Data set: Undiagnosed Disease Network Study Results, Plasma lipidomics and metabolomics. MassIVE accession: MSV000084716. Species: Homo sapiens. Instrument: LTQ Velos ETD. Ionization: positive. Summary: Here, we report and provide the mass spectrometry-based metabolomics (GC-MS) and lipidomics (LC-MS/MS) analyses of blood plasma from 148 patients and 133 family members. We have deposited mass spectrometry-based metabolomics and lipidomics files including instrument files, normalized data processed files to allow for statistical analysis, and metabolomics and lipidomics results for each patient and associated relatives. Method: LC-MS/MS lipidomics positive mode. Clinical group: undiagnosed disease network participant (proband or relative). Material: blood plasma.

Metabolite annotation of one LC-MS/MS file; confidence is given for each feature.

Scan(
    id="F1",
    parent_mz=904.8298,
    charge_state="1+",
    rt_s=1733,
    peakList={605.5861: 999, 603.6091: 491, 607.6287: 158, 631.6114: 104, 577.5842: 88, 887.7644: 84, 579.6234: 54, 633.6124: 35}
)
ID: Likely formula C57H106O6 ([M+NH4]+, ion C57H110NO6+). Likely class: Glycerolipids.
Fragment ions: 605.5861: C40H77O3+; 603.6091: C41H79O2+

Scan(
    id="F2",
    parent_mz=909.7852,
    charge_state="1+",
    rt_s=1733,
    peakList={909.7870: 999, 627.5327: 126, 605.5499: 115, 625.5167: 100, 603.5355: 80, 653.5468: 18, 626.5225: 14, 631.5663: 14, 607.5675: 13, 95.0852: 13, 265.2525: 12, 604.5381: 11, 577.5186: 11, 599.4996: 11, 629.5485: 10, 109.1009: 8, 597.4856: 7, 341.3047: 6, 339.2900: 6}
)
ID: Likely formula C57H106O6 ([M+Na]+, ion C57H106NaO6+). Likely class: Glycerolipids.
Fragment ions: 909.7870: precursor; 653.5468: C41H74NaO4+; 631.5663: C41H75O4+; 625.5167: C39H70NaO4+; 607.5675: C39H75O4+; 605.5499: C39H73O4+; 603.5355: C39H71O4+; 599.4996: C37H68NaO4+; 597.4856: C37H66NaO4+; 577.5186: C37H69O4+; 341.3047: C21H41O3+; 339.2900: C21H39O3+; 265.2525: C18H33O+; 109.1009: C8H13+; 95.0852: C7H11+

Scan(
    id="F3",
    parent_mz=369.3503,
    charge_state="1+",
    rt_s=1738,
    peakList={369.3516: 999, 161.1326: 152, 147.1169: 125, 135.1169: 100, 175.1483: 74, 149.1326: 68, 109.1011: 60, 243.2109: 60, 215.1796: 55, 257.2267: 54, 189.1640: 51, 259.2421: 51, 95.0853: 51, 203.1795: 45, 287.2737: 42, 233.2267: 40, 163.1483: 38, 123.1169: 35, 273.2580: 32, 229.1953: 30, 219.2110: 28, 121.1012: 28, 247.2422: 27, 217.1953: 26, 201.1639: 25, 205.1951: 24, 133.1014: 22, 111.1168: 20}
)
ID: Ion formula C27H45+; adduct and structure open. Likely class: Steroids and steroid derivatives.
Fragment ions: 369.3516: precursor; 287.2737: C21H35+ (C6H10 lost); 273.2580: C20H33+ (C7H12 lost); 259.2421: C19H31+; 257.2267: C19H29+; 247.2422: C18H31+; 243.2109: C18H27+; 233.2267: C17H29+; 229.1953: C17H25+; 219.2110: C16H27+; 217.1953: C16H25+; 215.1796: C16H23+; 205.1951: C15H25+; 203.1795: C15H23+; 201.1639: C15H21+; 189.1640: C14H21+; 175.1483: C13H19+; 163.1483: C12H19+; 161.1326: C12H17+; 149.1326: C11H17+; 147.1169: C11H15+; 135.1169: C10H15+; 133.1014: C10H13+; 123.1169: C9H15+; 121.1012: C9H13+; 111.1168: C8H15+; 109.1011: C8H13+; 95.0853: C7H11+
